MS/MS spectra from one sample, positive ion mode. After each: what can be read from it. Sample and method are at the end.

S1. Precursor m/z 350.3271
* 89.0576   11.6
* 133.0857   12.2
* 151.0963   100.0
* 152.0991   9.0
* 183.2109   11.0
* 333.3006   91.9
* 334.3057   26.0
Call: Ion C19H44NO4+, likely [M+NH4]+ of C19H40O4; structure open. Likely class: Organooxygen compounds. (p = 0.96). Observed at 7.1 min.
Annotated peaks: 333.3006 C19H41O4+ (loss of NH3); 183.2109 C13H27+; 151.0963 C6H15O4+
Chance of each structure for C19H40O4 [M+NH4]+: 2-[2-(2-tridecoxyethoxy)ethoxy]ethanol, CCCCCCCCCCCCCOCCOCCOCCO, p=0.50; 2-[2-[2-(11-methyldodecoxy)ethoxy]ethoxy]ethanol, CC(C)CCCCCCCCCCOCCOCCOCCO, p=0.08; not listed, p=0.42

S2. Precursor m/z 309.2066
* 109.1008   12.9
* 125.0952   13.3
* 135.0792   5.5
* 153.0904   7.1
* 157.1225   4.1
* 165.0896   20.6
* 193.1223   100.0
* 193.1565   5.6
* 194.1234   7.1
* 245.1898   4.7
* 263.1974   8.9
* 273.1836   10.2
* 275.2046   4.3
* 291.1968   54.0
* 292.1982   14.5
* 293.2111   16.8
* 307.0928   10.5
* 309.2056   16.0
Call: Composition C18H29O4+; not identified further. (p = 1.00). Observed at 6.0 min.
Annotated peaks: 309.2056 precursor; 291.1968 C18H27O3+ (loss of H2O); 273.1836 C18H25O2+ (loss of 2 H2O); 245.1898 C17H25O+ (loss of CH2O2 + H2O); 193.1223 C12H17O2+; 165.0896 C10H13O2+; 157.1225 C9H17O2+; 153.0904 C9H13O2+; 135.0792 C9H11O+; 125.0952 C8H13O+; 109.1008 C8H13+

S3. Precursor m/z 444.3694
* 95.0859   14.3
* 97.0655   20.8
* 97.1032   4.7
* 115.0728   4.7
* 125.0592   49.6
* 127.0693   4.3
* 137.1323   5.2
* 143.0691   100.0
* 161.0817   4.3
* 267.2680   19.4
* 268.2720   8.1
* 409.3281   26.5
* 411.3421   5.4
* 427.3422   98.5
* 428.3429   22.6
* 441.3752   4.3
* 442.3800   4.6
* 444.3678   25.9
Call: Ion C25H50NO5+, likely [M+NH4]+ of C25H46O5; structure open. Likely class: Fatty Acyls. (p = 0.97). Observed at 8.6 min.
Annotated peaks: 444.3678 precursor; 427.3422 C25H47O5+ (loss of NH3); 409.3281 C25H45O4+ (loss of H2O + NH3); 267.2680 C18H35O+; 161.0817 C7H13O4+; 143.0691 C7H11O3+; 137.1323 C10H17+; 125.0592 C7H9O2+; 97.0655 C6H9O+; 95.0859 C7H11+

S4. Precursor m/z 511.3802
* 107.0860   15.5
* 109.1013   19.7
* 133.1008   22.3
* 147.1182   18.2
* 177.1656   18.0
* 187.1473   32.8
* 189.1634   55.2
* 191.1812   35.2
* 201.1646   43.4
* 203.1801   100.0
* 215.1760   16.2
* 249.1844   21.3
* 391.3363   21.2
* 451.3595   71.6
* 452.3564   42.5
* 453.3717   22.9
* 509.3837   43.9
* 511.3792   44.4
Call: Composition C33H51O4+; not identified further. Likely class: Prenol lipids. (p = 1.00). Observed at 8.3 min.
Annotated peaks: 511.3792 precursor; 453.3717 C31H49O2+ (loss of C2H2O2); 451.3595 C31H47O2+ (loss of C2H4O2); 391.3363 C29H43+; 249.1844 C16H25O2+; 203.1801 C15H23+; 201.1646 C15H21+; 189.1634 C14H21+; 187.1473 C14H19+; 133.1008 C10H13+; 109.1013 C8H13+; 107.0860 C8H11+

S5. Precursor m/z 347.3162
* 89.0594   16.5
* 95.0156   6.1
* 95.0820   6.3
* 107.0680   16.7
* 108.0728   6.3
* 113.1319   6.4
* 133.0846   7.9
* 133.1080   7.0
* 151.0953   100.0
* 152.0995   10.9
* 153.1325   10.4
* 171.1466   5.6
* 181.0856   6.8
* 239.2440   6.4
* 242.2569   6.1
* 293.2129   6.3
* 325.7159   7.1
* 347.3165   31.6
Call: Ion C20H43O4+, likely [M+H]+ of C20H42O4; structure open. Likely class: Organooxygen compounds. (p = 0.96). Observed at 7.6 min.
Annotated peaks: 347.3165 precursor; 151.0953 C6H15O4+; 113.1319 C8H17+
Chance of each structure for C20H42O4 [M+H]+: 2-[2-(2-tetradecoxyethoxy)ethoxy]ethanol, CCCCCCCCCCCCCCOCCOCCOCCO, p=0.38; 2-[2-(2-tetradecan-5-yloxyethoxy)ethoxy]ethanol, CCCCCCCCCC(CCCC)OCCOCCOCCO, p=0.05; 2-[2-(2-tetradecan-7-yloxyethoxy)ethoxy]ethanol, CCCCCCCC(CCCCCC)OCCOCCOCCO, p=0.05; 2-[2-(2-tetradecan-2-yloxyethoxy)ethoxy]ethanol, CCCCCCCCCCCCC(C)OCCOCCOCCO, p=0.03; not listed, p=0.49

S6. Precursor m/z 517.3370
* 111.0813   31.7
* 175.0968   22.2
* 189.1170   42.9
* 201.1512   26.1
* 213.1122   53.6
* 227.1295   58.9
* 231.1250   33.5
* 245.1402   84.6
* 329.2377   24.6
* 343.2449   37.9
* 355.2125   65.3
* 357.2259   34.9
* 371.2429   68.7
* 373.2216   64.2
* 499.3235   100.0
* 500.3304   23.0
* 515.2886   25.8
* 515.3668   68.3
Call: No annotation. Observed at 6.4 min.

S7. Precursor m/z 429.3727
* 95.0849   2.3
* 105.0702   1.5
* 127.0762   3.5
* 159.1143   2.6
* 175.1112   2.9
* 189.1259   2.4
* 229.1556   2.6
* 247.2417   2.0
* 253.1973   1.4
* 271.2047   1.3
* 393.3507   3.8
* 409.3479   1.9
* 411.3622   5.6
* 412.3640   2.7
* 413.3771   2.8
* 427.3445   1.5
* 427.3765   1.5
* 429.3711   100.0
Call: Composition C29H49O2+; not identified further. Likely class: Steroids and steroid derivatives. (p = 0.96). Observed at 9.1 min.
Annotated peaks: 429.3711 precursor; 411.3622 C29H47O+ (loss of H2O); 393.3507 C29H45+ (loss of 2 H2O); 271.2047 C19H27O+; 247.2417 C18H31+; 189.1259 C13H17O+; 175.1112 C12H15O+; 127.0762 C7H11O2+; 105.0702 C8H9+; 95.0849 C7H11+

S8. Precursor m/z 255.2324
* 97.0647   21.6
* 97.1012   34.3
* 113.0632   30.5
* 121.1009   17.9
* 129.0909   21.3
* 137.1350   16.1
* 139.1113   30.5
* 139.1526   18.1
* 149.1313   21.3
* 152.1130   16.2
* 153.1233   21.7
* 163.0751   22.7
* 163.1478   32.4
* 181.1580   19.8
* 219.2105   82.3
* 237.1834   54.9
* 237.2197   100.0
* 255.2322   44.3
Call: Composition C16H31O2+; not identified further. (p = 0.99). Observed at 6.0 min.
Annotated peaks: 255.2322 precursor; 237.2197 C16H29O+ (loss of H2O); 219.2105 C16H27+ (loss of 2 H2O); 181.1580 C12H21O+ (loss of C4H10O); 139.1113 C9H15O+; 129.0909 C7H13O2+; 121.1009 C9H13+; 97.1012 C7H13+; 97.0647 C6H9O+

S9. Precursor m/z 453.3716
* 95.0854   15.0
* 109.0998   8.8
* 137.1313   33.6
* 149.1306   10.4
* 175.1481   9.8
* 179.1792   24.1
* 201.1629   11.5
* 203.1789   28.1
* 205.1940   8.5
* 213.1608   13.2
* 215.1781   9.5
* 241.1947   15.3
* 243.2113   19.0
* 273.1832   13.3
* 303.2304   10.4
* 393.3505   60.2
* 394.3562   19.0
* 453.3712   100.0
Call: Composition C31H49O2+; not identified further. (p = 0.95). Observed at 9.4 min.
Annotated peaks: 453.3712 precursor; 393.3505 C29H45+ (loss of C2H4O2); 303.2304 C20H31O2+; 273.1832 C18H25O2+; 243.2113 C18H27+; 241.1947 C18H25+; 215.1781 C16H23+; 205.1940 C15H25+; 203.1789 C15H23+; 201.1629 C15H21+; 179.1792 C13H23+; 175.1481 C13H19+; 137.1313 C10H17+; 95.0854 C7H11+

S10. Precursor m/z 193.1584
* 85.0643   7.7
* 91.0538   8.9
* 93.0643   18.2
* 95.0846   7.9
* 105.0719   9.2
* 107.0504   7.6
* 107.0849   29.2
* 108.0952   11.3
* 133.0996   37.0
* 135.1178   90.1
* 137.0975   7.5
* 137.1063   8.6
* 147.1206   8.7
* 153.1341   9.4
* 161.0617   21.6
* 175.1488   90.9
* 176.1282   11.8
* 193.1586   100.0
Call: Composition C13H21O+; not identified further. (p = 0.98). Observed at 4.0 min.
Annotated peaks: 193.1586 precursor; 175.1488 C13H19+ (loss of H2O); 135.1178 C10H15+ (loss of C3H6O); 107.0849 C8H11+ (loss of C5H10O); 95.0846 C7H11+ (loss of C6H10O); 91.0538 C7H7+; 85.0643 C5H9O+
Chance of each structure for C13H20O [M+H]+: Ionone, CC(=O)C=CC1C(C)=CCCC1(C)C, p=0.44; 1-(3-methyl-6-prop-1-en-2-ylcyclohex-2-en-1-yl)propan-2-one, C=C(C)C1CCC(C)=CC1CC(C)=O, p=0.05; not listed, p=0.51

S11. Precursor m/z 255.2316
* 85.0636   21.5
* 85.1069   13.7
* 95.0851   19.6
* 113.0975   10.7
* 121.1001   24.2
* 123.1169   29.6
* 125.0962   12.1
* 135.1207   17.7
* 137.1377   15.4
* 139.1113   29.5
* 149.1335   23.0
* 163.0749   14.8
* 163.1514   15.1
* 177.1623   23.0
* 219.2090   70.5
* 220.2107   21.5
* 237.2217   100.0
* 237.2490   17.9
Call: Composition C16H31O2+; not identified further. (p = 1.00). Observed at 7.4 min.
Annotated peaks: 237.2217 C16H29O+ (loss of H2O); 219.2090 C16H27+ (loss of 2 H2O); 177.1623 C13H21+ (loss of C3H10O2); 139.1113 C9H15O+; 125.0962 C8H13O+; 123.1169 C9H15+; 121.1001 C9H13+; 95.0851 C7H11+; 85.0636 C5H9O+

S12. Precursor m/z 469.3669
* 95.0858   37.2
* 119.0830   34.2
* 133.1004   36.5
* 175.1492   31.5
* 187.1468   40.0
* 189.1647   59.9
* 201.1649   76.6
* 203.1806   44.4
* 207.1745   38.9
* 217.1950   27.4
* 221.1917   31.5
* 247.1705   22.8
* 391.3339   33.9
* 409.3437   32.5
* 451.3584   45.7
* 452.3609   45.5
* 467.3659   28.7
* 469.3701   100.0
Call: Composition C31H49O3+; not identified further. (p = 0.99). Observed at 8.3 min.
Annotated peaks: 469.3701 precursor; 452.3609 C31H48O2+•; 451.3584 C31H47O2+ (loss of H2O); 409.3437 C29H45O+ (loss of C2H4O2); 391.3339 C29H43+ (loss of C2H6O3); 247.1705 C16H23O2+; 217.1950 C16H25+; 207.1745 C14H23O+; 203.1806 C15H23+; 201.1649 C15H21+; 189.1647 C14H21+; 187.1468 C14H19+; 175.1492 C13H19+; 133.1004 C10H13+; 95.0858 C7H11+

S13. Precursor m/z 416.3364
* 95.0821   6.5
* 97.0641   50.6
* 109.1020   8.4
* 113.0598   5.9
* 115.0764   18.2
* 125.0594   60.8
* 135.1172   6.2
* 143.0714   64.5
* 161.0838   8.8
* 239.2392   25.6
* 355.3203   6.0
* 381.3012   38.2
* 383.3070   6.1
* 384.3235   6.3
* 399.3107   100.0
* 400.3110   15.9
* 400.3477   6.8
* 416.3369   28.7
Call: Ion C23H46NO5+, likely [M+NH4]+ of C23H42O5; structure open. (p = 0.95). Observed at 8.0 min.
Annotated peaks: 416.3369 precursor; 399.3107 C23H43O5+ (loss of NH3); 381.3012 C23H41O4+ (loss of H2O + NH3); 355.3203 C22H43O3+ (loss of CH3NO2); 135.1172 C10H15+; 125.0594 C7H9O2+; 115.0764 C6H11O2+; 113.0598 C6H9O2+; 109.1020 C8H13+; 97.0641 C6H9O+

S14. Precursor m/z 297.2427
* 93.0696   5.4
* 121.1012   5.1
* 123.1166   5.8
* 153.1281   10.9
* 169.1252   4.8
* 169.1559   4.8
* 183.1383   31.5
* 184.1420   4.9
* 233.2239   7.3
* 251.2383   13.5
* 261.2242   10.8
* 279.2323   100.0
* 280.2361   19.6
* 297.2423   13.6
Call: Composition C18H33O3+; not identified further. (p = 1.00). Observed at 6.7 min.
Annotated peaks: 297.2423 precursor; 279.2323 C18H31O2+ (loss of H2O); 251.2383 C17H31O+ (loss of CH2O2); 183.1383 C11H19O2+; 153.1281 C10H17O+; 123.1166 C9H15+; 121.1012 C9H13+; 93.0696 C7H9+

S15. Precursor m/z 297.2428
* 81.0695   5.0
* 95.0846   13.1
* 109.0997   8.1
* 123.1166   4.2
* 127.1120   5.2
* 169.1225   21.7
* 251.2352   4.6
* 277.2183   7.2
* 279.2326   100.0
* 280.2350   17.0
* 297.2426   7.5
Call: Composition C18H33O3+; not identified further. (p = 1.00). Observed at 6.6 min.
Annotated peaks: 297.2426 precursor; 279.2326 C18H31O2+ (loss of H2O); 251.2352 C17H31O+ (loss of CH2O2); 169.1225 C10H17O2+; 127.1120 C8H15O+; 123.1166 C9H15+; 95.0846 C7H11+; 81.0695 C6H9+

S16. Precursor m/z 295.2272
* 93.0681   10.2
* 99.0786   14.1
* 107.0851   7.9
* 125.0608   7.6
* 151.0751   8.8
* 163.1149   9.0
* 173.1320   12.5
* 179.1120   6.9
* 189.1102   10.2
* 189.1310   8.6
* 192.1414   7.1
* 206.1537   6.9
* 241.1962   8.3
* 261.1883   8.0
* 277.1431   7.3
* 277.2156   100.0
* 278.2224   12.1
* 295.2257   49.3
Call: Composition C18H31O3+; not identified further. (p = 0.99). Observed at 4.4 min.
Annotated peaks: 295.2257 precursor; 278.2224 C18H30O2+•; 277.2156 C18H29O2+ (loss of H2O); 241.1962 C18H25+ (loss of 3 H2O); 151.0751 C9H11O2+; 125.0608 C7H9O2+; 107.0851 C8H11+

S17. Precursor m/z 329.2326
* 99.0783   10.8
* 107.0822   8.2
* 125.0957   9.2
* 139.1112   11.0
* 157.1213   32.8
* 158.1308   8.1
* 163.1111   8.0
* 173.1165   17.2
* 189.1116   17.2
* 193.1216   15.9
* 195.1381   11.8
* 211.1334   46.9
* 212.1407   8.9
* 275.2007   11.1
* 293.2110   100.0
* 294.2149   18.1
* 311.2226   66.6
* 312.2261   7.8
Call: Ion C18H33O5+, likely [M+H]+ of C18H32O5; structure open. (p = 0.82). Observed at 4.6 min.
Annotated peaks: 311.2226 C18H31O4+ (loss of H2O); 293.2110 C18H29O3+ (loss of 2 H2O); 275.2007 C18H27O2+ (loss of 3 H2O); 211.1334 C12H19O3+; 195.1381 C12H19O2+; 189.1116 C9H17O4+; 173.1165 C9H17O3+; 163.1111 C11H15O+; 157.1213 C9H17O2+; 139.1112 C9H15O+; 125.0957 C8H13O+

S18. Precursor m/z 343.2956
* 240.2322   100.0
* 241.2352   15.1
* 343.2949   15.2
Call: Composition C19H39N2O3+; not identified further. Likely class: Carboxylic acids and derivatives. (p = 1.00). Observed at 4.8 min.
Annotated peaks: 343.2949 precursor; 240.2322 C15H30NO+

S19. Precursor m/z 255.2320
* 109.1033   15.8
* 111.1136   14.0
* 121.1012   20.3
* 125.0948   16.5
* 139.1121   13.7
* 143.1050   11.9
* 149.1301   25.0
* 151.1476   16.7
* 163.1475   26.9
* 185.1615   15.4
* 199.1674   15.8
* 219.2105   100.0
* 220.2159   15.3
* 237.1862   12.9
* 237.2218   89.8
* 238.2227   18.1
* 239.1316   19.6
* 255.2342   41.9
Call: Composition C16H31O2+; not identified further. (p = 1.00). Observed at 6.0 min.
Annotated peaks: 255.2342 precursor; 237.2218 C16H29O+ (loss of H2O); 219.2105 C16H27+ (loss of 2 H2O); 151.1476 C11H19+; 139.1121 C9H15O+; 125.0948 C8H13O+; 121.1012 C9H13+

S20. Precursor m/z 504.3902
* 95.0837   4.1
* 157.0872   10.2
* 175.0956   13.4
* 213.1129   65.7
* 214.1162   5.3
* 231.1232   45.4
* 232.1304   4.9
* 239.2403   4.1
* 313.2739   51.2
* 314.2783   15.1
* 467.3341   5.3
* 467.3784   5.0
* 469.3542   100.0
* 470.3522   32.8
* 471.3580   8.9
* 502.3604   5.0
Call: Ion C27H54NO7+, likely [M+NH4]+ of C27H50O7; structure open. Likely class: Glycerolipids. (p = 0.93). Observed at 7.9 min.
Annotated peaks: 469.3542 C27H49O6+ (loss of H2O + NH3); 313.2739 C19H37O3+; 231.1232 C11H19O5+; 213.1129 C11H17O4+; 175.0956 C8H15O4+; 157.0872 C11H11N+•

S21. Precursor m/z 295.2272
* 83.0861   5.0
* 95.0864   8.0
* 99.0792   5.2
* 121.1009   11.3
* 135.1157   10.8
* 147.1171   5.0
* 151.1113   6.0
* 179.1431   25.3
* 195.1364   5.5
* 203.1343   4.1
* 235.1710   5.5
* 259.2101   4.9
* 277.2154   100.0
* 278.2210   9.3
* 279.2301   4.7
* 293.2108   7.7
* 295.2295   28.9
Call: Ion C18H31O3+, likely [M+H]+ of C18H30O3; structure open. (p = 0.85). Observed at 6.3 min.
Annotated peaks: 295.2295 precursor; 277.2154 C18H29O2+ (loss of H2O); 195.1364 C12H19O2+; 179.1431 C12H19O+; 151.1113 C10H15O+; 147.1171 C11H15+; 135.1157 C10H15+; 121.1009 C9H13+; 99.0792 C6H11O+; 95.0864 C7H11+; 83.0861 C6H11+

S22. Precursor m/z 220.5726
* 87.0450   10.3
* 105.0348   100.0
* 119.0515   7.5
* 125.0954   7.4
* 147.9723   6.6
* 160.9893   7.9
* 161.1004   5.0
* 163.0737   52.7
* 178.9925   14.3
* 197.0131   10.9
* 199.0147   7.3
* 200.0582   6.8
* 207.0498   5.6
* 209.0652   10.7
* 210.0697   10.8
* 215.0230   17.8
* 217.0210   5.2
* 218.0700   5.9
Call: Unknown. Observed at 6.4 min.

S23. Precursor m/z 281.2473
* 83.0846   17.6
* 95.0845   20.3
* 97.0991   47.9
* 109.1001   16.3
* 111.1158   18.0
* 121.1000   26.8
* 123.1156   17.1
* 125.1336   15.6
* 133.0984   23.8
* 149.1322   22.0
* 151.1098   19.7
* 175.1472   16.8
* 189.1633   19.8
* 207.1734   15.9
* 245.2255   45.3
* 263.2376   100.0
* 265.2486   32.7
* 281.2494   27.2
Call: Composition C18H33O2+; not identified further. Likely class: Fatty Acyls. (p = 1.00). Observed at 7.6 min.
Annotated peaks: 281.2494 precursor; 263.2376 C18H31O+ (loss of H2O); 245.2255 C18H29+ (loss of 2 H2O); 207.1734 C14H23O+ (loss of C4H10O); 149.1322 C11H17+; 125.1336 C9H17+; 123.1156 C9H15+; 121.1000 C9H13+; 111.1158 C8H15+; 109.1001 C8H13+; 95.0845 C7H11+; 83.0846 C6H11+

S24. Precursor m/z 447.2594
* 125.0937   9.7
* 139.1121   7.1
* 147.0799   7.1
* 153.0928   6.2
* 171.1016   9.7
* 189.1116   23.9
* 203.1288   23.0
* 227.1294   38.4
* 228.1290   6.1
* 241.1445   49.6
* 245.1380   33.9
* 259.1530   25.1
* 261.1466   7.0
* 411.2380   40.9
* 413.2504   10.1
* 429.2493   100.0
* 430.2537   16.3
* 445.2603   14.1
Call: Composition C22H39O9+; not identified further. (p = 0.93). Observed at 4.8 min.
Annotated peaks: 429.2493 C22H37O8+ (loss of H2O); 411.2380 C22H35O7+ (loss of 2 H2O); 259.1530 C13H23O5+; 245.1380 C12H21O5+; 241.1445 C13H21O4+; 227.1294 C12H19O4+; 203.1288 C10H19O4+; 189.1116 C9H17O4+; 171.1016 C9H15O3+; 147.0799 C10H11O+; 139.1121 C9H15O+

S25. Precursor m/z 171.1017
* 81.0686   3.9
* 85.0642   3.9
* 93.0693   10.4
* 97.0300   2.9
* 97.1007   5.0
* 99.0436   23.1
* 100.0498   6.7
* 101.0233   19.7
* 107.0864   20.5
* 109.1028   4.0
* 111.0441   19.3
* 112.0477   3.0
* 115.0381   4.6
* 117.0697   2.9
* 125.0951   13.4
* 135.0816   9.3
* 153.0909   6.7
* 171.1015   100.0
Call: Composition C9H15O3+; not identified further. (p = 1.00). Observed at 4.2 min.
Annotated peaks: 171.1015 precursor; 153.0909 C9H13O2+ (loss of H2O); 125.0951 C8H13O+ (loss of CH2O2); 117.0697 C9H9+ (loss of 3 H2O); 115.0381 C5H7O3+ (loss of C4H8); 111.0441 C6H7O2+ (loss of C3H8O); 107.0864 C8H11+ (loss of CH2O2 + H2O); 101.0233 C4H5O3+ (loss of C5H10); 99.0436 C5H7O2+ (loss of C4H8O); 97.1007 C7H13+ (loss of C2H2O3); 93.0693 C7H9+ (loss of C2H6O3); 85.0642 C5H9O+ (loss of C4H6O2); 81.0686 C6H9+ (loss of C3H6O3)

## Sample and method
Study organism: Homo sapiens
Instrument: maXis
Preparation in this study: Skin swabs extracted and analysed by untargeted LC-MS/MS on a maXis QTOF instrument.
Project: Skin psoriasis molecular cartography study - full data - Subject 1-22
Tags: Skin, Psoriasis
MassIVE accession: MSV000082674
